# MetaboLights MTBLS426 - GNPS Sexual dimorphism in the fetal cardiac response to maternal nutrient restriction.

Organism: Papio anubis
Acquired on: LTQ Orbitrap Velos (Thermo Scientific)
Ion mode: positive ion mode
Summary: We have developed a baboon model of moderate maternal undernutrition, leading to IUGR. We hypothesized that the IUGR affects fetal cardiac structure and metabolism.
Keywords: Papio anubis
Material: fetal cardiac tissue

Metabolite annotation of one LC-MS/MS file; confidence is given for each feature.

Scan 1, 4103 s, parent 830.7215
95.0852 (28, C7H11+), 97.1009 (12, C7H13+), 109.1010 (38, C8H13+), 121.1011 (25, C9H13+), 123.1167 (24, C9H15+), 135.1167 (25, C10H15+), 137.1324 (10, C10H17+), 149.1325 (13, C11H17+), 184.0731 (99), 223.2054 (11, C15H27O+), 237.2211 (17, C16H29O+), 263.2368 (15, C18H31O+), 311.2583 (16, C19H35O3+), 339.2896 (13, C21H39O3+), 531.4402 (12, C34H59O4+), 533.4560 (98, C34H61O4+), 545.4565 (29, C35H61O4+), 547.4716 (14, C35H63O4+), 559.4715 (100, C36H63O4+), 573.4874 (63, C37H65O4+), 575.5037 (36, C37H67O4+), 587.5032 (25, C38H67O4+)
-> Level 3: TG 49:4 | C52H92O6 | [M+NH4]+.

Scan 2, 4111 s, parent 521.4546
93.0695 (8, C7H9+), 95.0852 (60, C7H11+), 97.1009 (26, C7H13+), 107.0852 (9, C8H11+), 109.1009 (44, C8H13+), 111.0801 (4, C7H11O+), 111.1166 (15, C8H15+), 121.1011 (32, C9H13+), 123.1166 (26, C9H15+), 135.1167 (30, C10H15+), 137.1324 (17, C10H17+), 139.1116 (3, C9H15O+), 149.1324 (13, C11H17+), 151.1480 (4, C11H19+), 163.1480 (5, C12H19+), 191.1794 (4, C14H23+), 193.1947 (3, C14H25+), 209.1900 (4, C14H25O+), 211.2055 (19, C14H27O+), 219.2107 (10, C16H27+), 237.2210 (19, C16H29O+), 521.4562 (100, precursor)
-> Ion formula C33H61O4+; adduct and structure open. Likely class: Glycerolipids.

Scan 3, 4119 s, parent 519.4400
93.0696 (4, C7H9+), 95.0853 (14, C7H11+), 97.0645 (1, C6H9O+), 97.1010 (9, C7H13+), 107.0854 (5, C8H11+), 109.1010 (16, C8H13+), 111.0802 (2, C7H11O+), 111.1167 (5, C8H15+), 121.1011 (20, C9H13+), 123.1167 (9, C9H15+), 125.0961 (1, C8H13O+), 135.1168 (20, C10H15+), 137.1325 (4, C10H17+), 139.1118 (2, C9H15O+), 149.1325 (8, C11H17+), 153.1274 (2, C10H17O+), 163.1481 (2, C12H19+), 191.1793 (8, C14H23+), 209.1900 (13, C14H25O+), 219.2108 (6, C16H27+), 237.2213 (12, C16H29O+), 519.4406 (100, precursor)
-> Ion formula C33H59O4+; adduct and structure open. Likely class: Glycerolipids.

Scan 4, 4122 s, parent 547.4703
93.0695 (10, C7H9+), 95.0853 (34, C7H11+), 97.1009 (21, C7H13+), 99.0802 (2, C6H11O+), 107.0854 (10, C8H11+), 109.1010 (20, C8H13+), 111.0803 (4, C7H11O+), 111.1167 (10, C8H15+), 121.1011 (35, C9H13+), 123.1167 (18, C9H15+), 125.0961 (2, C8H13O+), 135.1168 (37, C10H15+), 137.1324 (12, C10H17+), 139.1118 (4, C9H15O+), 149.1324 (16, C11H17+), 151.1482 (3, C11H19+), 153.1273 (4, C10H17O+), 163.1481 (6, C12H19+), 177.1636 (3, C13H21+), 219.2106 (16, C16H27+), 237.2212 (29, C16H29O+), 547.4716 (100, precursor)
-> Ion formula C35H63O4+; adduct and structure open. Likely class: Glycerolipids.

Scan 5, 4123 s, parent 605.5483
93.0695 (4, C7H9+), 95.0852 (35, C7H11+), 97.1009 (19, C7H13+), 107.0852 (5, C8H11+), 109.1009 (26, C8H13+), 111.0803 (2, C7H11O+), 111.1166 (11, C8H15+), 121.1010 (17, C9H13+), 123.1166 (13, C9H15+), 125.1321 (2, C9H17+), 135.1167 (17, C10H15+), 137.1323 (6, C10H17+), 149.1324 (9, C11H17+), 151.1480 (5, C11H19+), 153.1274 (2, C10H17O+), 163.1479 (4, C12H19+), 165.1636 (4, C12H21+), 247.2419 (9, C18H31+), 265.2523 (19, C18H33O+), 266.2556 (3), 267.2683 (6, C18H35O+), 605.5497 (100, precursor)
-> C39H73O4+; most likely C39H74O5 as [M+H-H2O]+. No structure assigned. Likely class: Glycerolipids.

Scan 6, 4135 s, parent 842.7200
95.0852 (25, C7H11+), 109.1009 (20, C8H13+), 119.0855 (12, C9H11+), 121.1011 (16, C9H13+), 123.1167 (16, C9H15+), 131.0854 (13, C10H11+), 133.1011 (12, C10H13+), 184.0731 (65), 201.1638 (16, C15H21+), 211.2054 (13, C14H27O+), 239.2367 (14, C16H31O+), 285.2416 (23, C17H33O3+), 313.2738 (30, C19H37O3+), 495.4410 (51, C31H59O4+), 521.4564 (26, C33H61O4+), 523.4716 (100, C33H63O4+), 543.4407 (21, C35H59O4+), 545.4564 (25, C35H61O4+), 569.4567 (80, C37H61O4+), 575.5035 (79, C37H67O4+), 577.5186 (72, C37H69O4+), 597.4876 (34, C39H65O4+)
-> [M+NH4]+ of TG 50:5, C53H92O6 (rule-based lipid annotation).

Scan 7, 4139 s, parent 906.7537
91.0540 (12, C7H7+), 93.0696 (12, C7H9+), 95.0853 (28, C7H11+), 105.0698 (8, C8H9+), 107.0854 (8, C8H11+), 109.1011 (19, C8H13+), 117.0698 (8, C9H9+), 119.0855 (11, C9H11+), 121.1012 (14, C9H13+), 123.1168 (13, C9H15+), 131.0856 (12, C10H11+), 133.1013 (10, C10H13+), 135.1169 (11, C10H15+), 145.1013 (8, C11H13+), 147.1170 (7, C11H15+), 161.1325 (8, C12H17+), 225.2213 (8, C15H29O+), 263.2372 (9, C18H31O+), 299.2583 (8, C18H35O3+), 561.4882 (100, C36H65O4+), 609.4885 (19, C40H65O4+), 647.5037 (19, C43H67O4+)
-> [M+NH4]+ of TG 55:8, C58H96O6 (rule-based lipid annotation).

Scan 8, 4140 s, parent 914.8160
93.0698 (4, C7H9+), 95.0851 (15, C7H11+), 97.1006 (6, C7H13+), 107.0857 (5, C8H11+), 109.1010 (11, C8H13+), 111.1165 (4, C8H15+), 121.1013 (9, C9H13+), 123.1168 (5, C9H15+), 135.1169 (8, C10H15+), 137.1325 (4, C10H17+), 149.1333 (4), 163.1477 (5, C12H19+), 184.0729 (14, C9H12O4+•), 247.2399 (5), 262.2527 (96, C18H32N+), 264.2680 (40, C18H34N+), 265.2517 (13, C18H33O+), 551.4995 (4, C35H67O4+), 599.5011 (4, C39H67O4+), 601.5145 (8), 603.5335 (100, C39H71O4+), 610.5908 (33, C42H76NO+)
-> Ion formula C58H108NO6+; adduct and structure open.

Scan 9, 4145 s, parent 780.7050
95.0853 (26, C7H11+), 97.1010 (10, C7H13+), 109.1010 (22, C8H13+), 121.1011 (10, C9H13+), 123.1167 (15, C9H15+), 135.1168 (10, C10H15+), 137.1324 (9, C10H17+), 184.0732 (21), 211.2056 (13, C14H27O+), 237.2212 (9, C16H29O+), 481.4251 (26, C30H57O4+), 493.4251 (11, C31H57O4+), 495.4411 (26, C31H59O4+), 507.4409 (74, C32H59O4+), 509.4561 (64, C32H61O4+), 521.4566 (82, C33H61O4+), 523.4719 (16, C33H63O4+), 535.4718 (100, C34H63O4+), 537.4876 (20, C34H65O4+), 549.4878 (15, C35H65O4+), 563.5037 (21, C36H67O4+), 577.5192 (13, C37H69O4+)
-> triacylglycerol; TG 45:1; C48H90O6; [M+NH4]+.

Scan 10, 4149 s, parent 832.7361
95.0852 (10, C7H11+), 97.1009 (5, C7H13+), 107.0853 (3), 109.1009 (8, C8H13+), 111.1167 (3), 121.1010 (12, C9H13+), 123.1166 (6, C9H15+), 135.1167 (11, C10H15+), 137.1323 (4, C10H17+), 149.1322 (6, C11H17+), 184.0732 (7), 219.2104 (5, C16H27+), 237.2209 (16, C16H29O+), 251.2362 (8, C17H31O+), 311.2580 (4, C19H35O3+), 533.4556 (15, C34H61O4+), 535.4725 (4), 547.4712 (47, C35H63O4+), 561.4873 (100, C36H65O4+), 573.4879 (3), 575.5035 (10, C37H67O4+), 589.5197 (3)
-> triacylglycerol; TG 49:3; C52H94O6; [M+NH4]+.

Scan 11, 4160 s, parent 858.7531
93.0697 (6, C7H9+), 95.0852 (28, C7H11+), 97.1010 (11, C7H13+), 109.1009 (25, C8H13+), 111.1164 (6, C8H15+), 121.1011 (20, C9H13+), 123.1167 (13, C9H15+), 135.1170 (18, C10H15+), 137.1326 (9, C10H17+), 149.1325 (13, C11H17+), 153.1274 (6, C10H17O+), 163.1481 (9, C12H19+), 219.2095 (5, C16H27+), 237.2214 (19, C16H29O+), 251.2367 (14, C17H31O+), 263.2373 (16, C18H31O+), 311.2581 (6, C19H35O3+), 559.4706 (12, C36H63O4+), 561.4875 (94, C36H65O4+), 573.4878 (88, C37H65O4+), 587.5029 (100, C38H67O4+), 601.5168 (11, C39H69O4+)
-> Level 3: TG 51:4 | C54H96O6 | [M+NH4]+.

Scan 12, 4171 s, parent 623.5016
91.0539 (26, C7H7+), 93.0695 (24, C7H9+), 95.0852 (44, C7H11+), 105.0697 (21, C8H9+), 107.0852 (16, C8H11+), 109.1009 (29, C8H13+), 117.0697 (17, C9H9+), 119.0854 (23, C9H11+), 121.1011 (20, C9H13+), 123.1167 (15, C9H15+), 131.0854 (26, C10H11+), 133.1012 (17, C10H13+), 135.1169 (15, C10H15+), 143.0854 (11, C11H11+), 145.1010 (21, C11H13+), 147.1170 (11, C11H15+), 159.1168 (12, C12H15+), 161.1324 (12, C12H17+), 173.1325 (11, C13H17+), 201.1635 (10, C15H21+), 313.2739 (13, C19H37O3+), 623.5035 (100, precursor)
-> Ion formula C41H67O4+; adduct and structure open. Likely class: Glycerolipids.

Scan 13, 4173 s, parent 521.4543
93.0695 (9, C7H9+), 95.0852 (64, C7H11+), 97.1009 (24, C7H13+), 107.0852 (10, C8H11+), 109.1010 (48, C8H13+), 111.0802 (4, C7H11O+), 111.1166 (18, C8H15+), 121.1011 (35, C9H13+), 123.1166 (29, C9H15+), 135.1167 (32, C10H15+), 137.1324 (14, C10H17+), 149.1324 (13, C11H17+), 151.1479 (4, C11H19+), 153.1275 (3, C10H17O+), 163.1480 (4, C12H19+), 191.1793 (6, C14H23+), 209.1901 (6, C14H25O+), 211.2055 (16, C14H27O+), 219.2105 (8, C16H27+), 237.2211 (16, C16H29O+), 239.2365 (4, C16H31O+), 521.4564 (100, precursor)
-> Ion formula C33H61O4+; adduct and structure open. Likely class: Glycerolipids.

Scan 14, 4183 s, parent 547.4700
93.0695 (9, C7H9+), 95.0853 (37, C7H11+), 97.1009 (18, C7H13+), 107.0853 (10, C8H11+), 109.1010 (25, C8H13+), 111.0802 (3, C7H11O+), 111.1167 (9, C8H15+), 121.1011 (30, C9H13+), 123.1167 (18, C9H15+), 135.1168 (27, C10H15+), 137.1324 (13, C10H17+), 139.1117 (3, C9H15O+), 149.1325 (13, C11H17+), 151.1482 (4, C11H19+), 153.1274 (3, C10H17O+), 163.1479 (5, C12H19+), 177.1636 (3, C13H21+), 211.2058 (6, C14H27O+), 219.2108 (12, C16H27+), 237.2212 (19, C16H29O+), 263.2366 (7, C18H31O+), 547.4716 (100, precursor)
-> C35H63O4+; most likely C35H64O5 as [M+H-H2O]+. No structure assigned. Likely class: Glycerolipids.

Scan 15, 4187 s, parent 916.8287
105.9290 (6), 108.9063 (5), 135.1172 (7, C10H15+), 184.0728 (19, C9H12O4+•), 264.2683 (100, C18H34N+), 293.2487 (6, C19H33O2+), 319.0368 (7), 445.0766 (6), 535.3864 (5), 605.5552 (8), 612.6118 (25), 624.2614 (6), 711.2131 (7), 882.7245 (5), 898.9790 (5)
-> Ion formula C58H110NO6+; adduct and structure open.

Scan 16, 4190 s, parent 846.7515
95.0852 (25, C7H11+), 97.1009 (8, C7H13+), 107.0854 (5, C8H11+), 109.1010 (18, C8H13+), 121.1011 (14, C9H13+), 123.1168 (13, C9H15+), 135.1168 (13, C10H15+), 137.1324 (9, C10H17+), 149.1324 (7, C11H17+), 163.1480 (5, C12H19+), 219.2108 (5, C16H27+), 237.2213 (15, C16H29O+), 239.2368 (10, C16H31O+), 245.2267 (5, C18H29+), 263.2371 (16, C18H31O+), 265.2519 (5, C18H33O+), 313.2734 (6, C19H37O3+), 547.4722 (31, C35H63O4+), 549.4876 (100, C35H65O4+), 573.4877 (87, C37H65O4+), 575.5033 (98, C37H67O4+), 601.5188 (19, C39H69O4+)
-> Lipid: TG 50:3 (C53H96O6, [M+NH4]+). Only the total of carbons and double bonds is known.

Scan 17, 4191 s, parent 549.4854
93.0696 (8, C7H9+), 95.0853 (56, C7H11+), 97.1010 (25, C7H13+), 107.0854 (9, C8H11+), 109.1010 (39, C8H13+), 111.0804 (3, C7H11O+), 111.1167 (12, C8H15+), 121.1012 (30, C9H13+), 123.1168 (24, C9H15+), 135.1169 (29, C10H15+), 137.1325 (15, C10H17+), 139.1118 (3, C9H15O+), 149.1325 (13, C11H17+), 151.1481 (5, C11H19+), 153.1275 (4, C10H17O+), 163.1482 (6, C12H19+), 211.2057 (4, C14H27O+), 219.2106 (11, C16H27+), 237.2213 (18, C16H29O+), 239.2370 (11, C16H31O+), 265.2531 (4, C18H33O+), 549.4877 (100, precursor)
-> C35H65O4+; most likely C35H66O5 as [M+H-H2O]+. No structure assigned. Likely class: Glycerolipids.

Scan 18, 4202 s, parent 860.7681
95.0853 (19, C7H11+), 97.1009 (11, C7H13+), 107.0852 (5, C8H11+), 109.1010 (15, C8H13+), 111.1167 (7, C8H15+), 121.1011 (18, C9H13+), 123.1167 (9, C9H15+), 135.1168 (18, C10H15+), 137.1324 (6, C10H17+), 149.1324 (10, C11H17+), 219.2108 (5, C16H27+), 237.2212 (15, C16H29O+), 247.2418 (5, C18H31+), 251.2366 (12, C17H31O+), 265.2525 (15, C18H33O+), 561.4878 (100, C36H65O4+), 563.5029 (13, C36H67O4+), 573.4878 (6, C37H65O4+), 575.5034 (87, C37H67O4+), 589.5187 (93, C38H69O4+), 601.5193 (5, C39H69O4+), 603.5350 (5, C39H71O4+)
-> [M+NH4]+ of TG 51:3, C54H98O6 (rule-based lipid annotation).

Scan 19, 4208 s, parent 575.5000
93.0695 (3, C7H9+), 95.0853 (17, C7H11+), 97.1009 (6, C7H13+), 107.0853 (3, C8H11+), 109.1010 (12, C8H13+), 111.1167 (3, C8H15+), 121.1011 (7, C9H13+), 123.1167 (9, C9H15+), 135.1168 (7, C10H15+), 137.1324 (5, C10H17+), 149.1324 (4, C11H17+), 151.1481 (2, C11H19+), 161.1325 (2, C12H17+), 163.1480 (3, C12H19+), 175.1480 (2, C13H19+), 219.2108 (2, C16H27+), 237.2211 (4, C16H29O+), 239.2368 (6, C16H31O+), 245.2264 (3, C18H29+), 263.2369 (8, C18H31O+), 265.2525 (4, C18H33O+), 575.5031 (100, precursor)
-> C37H67O4+; most likely C37H68O5 as [M+H-H2O]+. No structure assigned. Likely class: Glycerolipids.

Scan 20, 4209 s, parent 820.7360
93.0695 (18, C7H9+), 95.0852 (100, C7H11+), 97.1009 (35, C7H13+), 107.0852 (14, C8H11+), 109.1009 (70, C8H13+), 111.1166 (18, C8H15+), 121.1010 (47, C9H13+), 123.1167 (39, C9H15+), 135.1167 (42, C10H15+), 137.1324 (22, C10H17+), 149.1325 (19, C11H17+), 184.0731 (66), 219.2106 (13, C16H27+), 237.2212 (27, C16H29O+), 239.2367 (21, C16H31O+), 313.2733 (17, C19H37O3+), 521.4567 (29, C33H61O4+), 523.4717 (17, C33H63O4+), 547.4713 (74, C35H63O4+), 549.4869 (73, C35H65O4+), 551.5022 (31, C35H67O4+), 575.5033 (25, C37H67O4+)
-> triacylglycerol; TG 48:2; C51H94O6; [M+NH4]+.

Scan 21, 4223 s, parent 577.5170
93.0696 (5, C7H9+), 95.0853 (37, C7H11+), 97.1009 (19, C7H13+), 107.0854 (5, C8H11+), 109.1010 (27, C8H13+), 111.1167 (9, C8H15+), 121.1011 (19, C9H13+), 123.1167 (14, C9H15+), 135.1168 (18, C10H15+), 136.1203 (2), 137.1325 (7, C10H17+), 149.1324 (10, C11H17+), 151.1480 (5, C11H19+), 153.1275 (2, C10H17O+), 163.1480 (4, C12H19+), 165.1638 (4, C12H21+), 221.2263 (3, C16H29+), 237.2207 (3, C16H29O+), 239.2370 (11, C16H31O+), 247.2419 (8, C18H31+), 265.2524 (18, C18H33O+), 577.5180 (100, precursor)
-> Ion formula C37H69O4+; adduct and structure open. Likely class: Glycerolipids.

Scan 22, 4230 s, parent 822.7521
95.0853 (12, C7H11+), 97.1010 (5, C7H13+), 109.1011 (10, C8H13+), 111.1168 (3), 121.1012 (4), 123.1168 (6, C9H15+), 135.1170 (4, C10H15+), 137.1325 (4, C10H17+), 211.2059 (5, C14H27O+), 237.2215 (5, C16H29O+), 239.2370 (10, C16H31O+), 265.2526 (4, C18H33O+), 313.2737 (3), 521.4567 (6, C33H61O4+), 523.4719 (33, C33H63O4+), 549.4879 (100, C35H65O4+), 551.5032 (35, C35H67O4+), 577.5191 (32, C37H69O4+)
-> [M+NH4]+ of TG 48:1, C51H96O6 (rule-based lipid annotation).

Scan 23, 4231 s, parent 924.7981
91.0539 (23, C7H7+), 93.0696 (19, C7H9+), 95.0853 (48, C7H11+), 105.0697 (20, C8H9+), 107.0853 (18, C8H11+), 109.1010 (31, C8H13+), 117.0698 (17, C9H9+), 119.0855 (26, C9H11+), 121.1011 (35, C9H13+), 131.0854 (23, C10H11+), 133.1012 (25, C10H13+), 135.1168 (29, C10H15+), 203.1794 (34, C15H23+), 265.2525 (33, C18H33O+), 269.2262 (17, C20H29+), 339.2894 (51, C21H39O3+), 577.5190 (61, C37H69O4+), 603.5347 (100, C39H71O4+), 604.5386 (29), 625.5190 (60, C41H69O4+), 626.5220 (18), 651.5344 (36, C43H71O4+)
-> triacylglycerol; TG 56:6; C59H102O6; [M+NH4]+. Sum composition; the individual chains are not resolved.

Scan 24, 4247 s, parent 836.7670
95.0854 (22, C7H11+), 109.1009 (18, C8H13+), 111.1164 (7, C8H15+), 121.1014 (6, C9H13+), 123.1163 (7, C9H15+), 137.1325 (6, C10H17+), 141.9969 (6), 184.0727 (27), 225.2207 (6, C15H29O+), 239.2360 (7, C16H31O+), 251.2349 (6), 265.2530 (7, C18H33O+), 293.9347 (5), 313.2754 (7), 537.4893 (56, C34H65O4+), 549.4877 (16, C35H65O4+), 551.5044 (29, C35H67O4+), 563.5034 (100, C36H67O4+), 565.5196 (7, C36H69O4+), 577.5187 (44, C37H69O4+), 591.5479 (7), 773.3399 (6)
-> Lipid: TG 49:1 (C52H98O6, [M+NH4]+).

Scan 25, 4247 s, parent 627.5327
91.0540 (24, C7H7+), 93.0697 (56, C7H9+), 95.0854 (100, C7H11+), 97.1010 (26, C7H13+), 105.0698 (21, C8H9+), 107.0855 (47, C8H11+), 109.1011 (61, C8H13+), 119.0856 (21, C9H11+), 121.1012 (76, C9H13+), 123.1168 (25, C9H15+), 131.0856 (18, C10H11+), 133.1013 (23, C10H13+), 135.1170 (54, C10H15+), 145.1013 (15, C11H13+), 147.1170 (15, C11H15+), 149.1326 (29, C11H17+), 161.1325 (13, C12H17+), 163.1483 (22, C12H19+), 175.1483 (11, C13H19+), 177.1639 (12, C13H21+), 289.2528 (31, C20H33O+), 627.5351 (33, precursor)
-> C41H71O4+; most likely C41H72O5 as [M+H-H2O]+. No structure assigned. Likely class: Glycerolipids.
